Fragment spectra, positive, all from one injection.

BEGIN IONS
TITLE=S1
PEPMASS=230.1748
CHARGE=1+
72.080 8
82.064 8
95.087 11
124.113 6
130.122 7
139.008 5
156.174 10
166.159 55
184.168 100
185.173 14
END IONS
Ion C12H24NO3+, likely [M+H]+ of C12H23NO3; structure open. Observed at 3.1 min.
Fragment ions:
- 72.080 C4H10N+
- 82.064 C5H8N+
- 95.087 C7H11+
- 124.113 C8H14N+
- 130.122 C7H16NO+
- 156.174 C10H22N+ loss of C2H2O3
- 166.159 C11H20N+ loss of CH2O2 + H2O
- 184.168 C11H22NO+ loss of CH2O2

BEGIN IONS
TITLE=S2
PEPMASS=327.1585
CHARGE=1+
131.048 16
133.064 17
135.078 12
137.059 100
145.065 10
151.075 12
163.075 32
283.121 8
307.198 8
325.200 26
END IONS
Ion formula C20H23O4+; adduct and structure open. Observed at 3.4 min.
Fragment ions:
- 131.048 C9H7O+
- 133.064 C9H9O+
- 135.078 C9H11O+
- 137.059 C8H9O2+
- 145.065 C10H9O+
- 151.075 C9H11O2+
- 163.075 C10H11O2+

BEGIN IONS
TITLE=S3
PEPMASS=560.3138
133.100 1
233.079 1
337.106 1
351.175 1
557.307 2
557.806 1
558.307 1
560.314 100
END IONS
Not annotated. Observed at 4.0 min.

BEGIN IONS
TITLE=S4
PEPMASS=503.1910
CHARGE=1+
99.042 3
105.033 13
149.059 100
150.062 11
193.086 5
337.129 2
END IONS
Ion formula C26H31O10+; adduct and structure open. Observed at 6.1 min.
Fragment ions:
- 105.033 C7H5O+
- 149.059 C9H9O2+
- 193.086 C11H13O3+

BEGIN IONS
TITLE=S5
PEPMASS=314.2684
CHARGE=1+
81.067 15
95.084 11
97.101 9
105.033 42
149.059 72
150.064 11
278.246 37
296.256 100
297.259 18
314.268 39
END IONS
Ion C18H36NO3+, likely [M+H]+ of C18H35NO3; structure open. Observed at 4.9 min.
Fragment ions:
- 95.084 C7H11+
- 97.101 C7H13+
- 105.033 C7H5O+
- 278.246 C18H32NO+ loss of 2 H2O
- 296.256 C18H34NO2+ loss of H2O
- 314.268 C18H36NO3+ (precursor)

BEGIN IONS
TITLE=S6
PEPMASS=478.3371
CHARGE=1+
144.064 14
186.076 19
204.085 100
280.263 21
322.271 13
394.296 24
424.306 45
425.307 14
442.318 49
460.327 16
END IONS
Ion C24H48NO8+, likely [M+H]+ of C24H47NO8; structure open. Observed at 5.2 min.
Fragment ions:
- 144.064 C6H10NO3+
- 186.076 C8H12NO4+
- 204.085 C8H14NO5+
- 280.263 C18H34NO+
- 394.296 C23H40NO4+ loss of CH8O4
- 424.306 C24H42NO5+ loss of 3 H2O
- 442.318 C24H44NO6+ loss of 2 H2O
- 460.327 C24H46NO7+ loss of H2O

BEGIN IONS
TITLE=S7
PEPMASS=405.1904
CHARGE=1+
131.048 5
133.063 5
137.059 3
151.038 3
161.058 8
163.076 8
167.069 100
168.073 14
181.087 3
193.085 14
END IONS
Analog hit: Hexahydrocurcumin | COc1cc(CCC(=O)CC(O)CCc2ccc(O)c(OC)c2)ccc1O | [M+H]+ | delta +30.0106 | +CH2O. 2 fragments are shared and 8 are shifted. Likely C22H28O7, observed as [M+H]+. The scaffold is a hypothesis. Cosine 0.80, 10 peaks. Observed at 3.5 min.
Fragment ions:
- 131.048 C9H7O+
- 137.059 C8H9O2+
- 161.058 C10H9O2+
- 163.076 C10H11O2+
- 167.069 C9H11O3+
- 193.085 C11H13O3+

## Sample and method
Sample origin: Homo sapiens
Instrument: maXis
Sample: clinical group: pregnant; treatment: before probiotic supplement; method: C18 RP-UHPLC, positive, Bruker maXis Impact; material: rectal swab
Project: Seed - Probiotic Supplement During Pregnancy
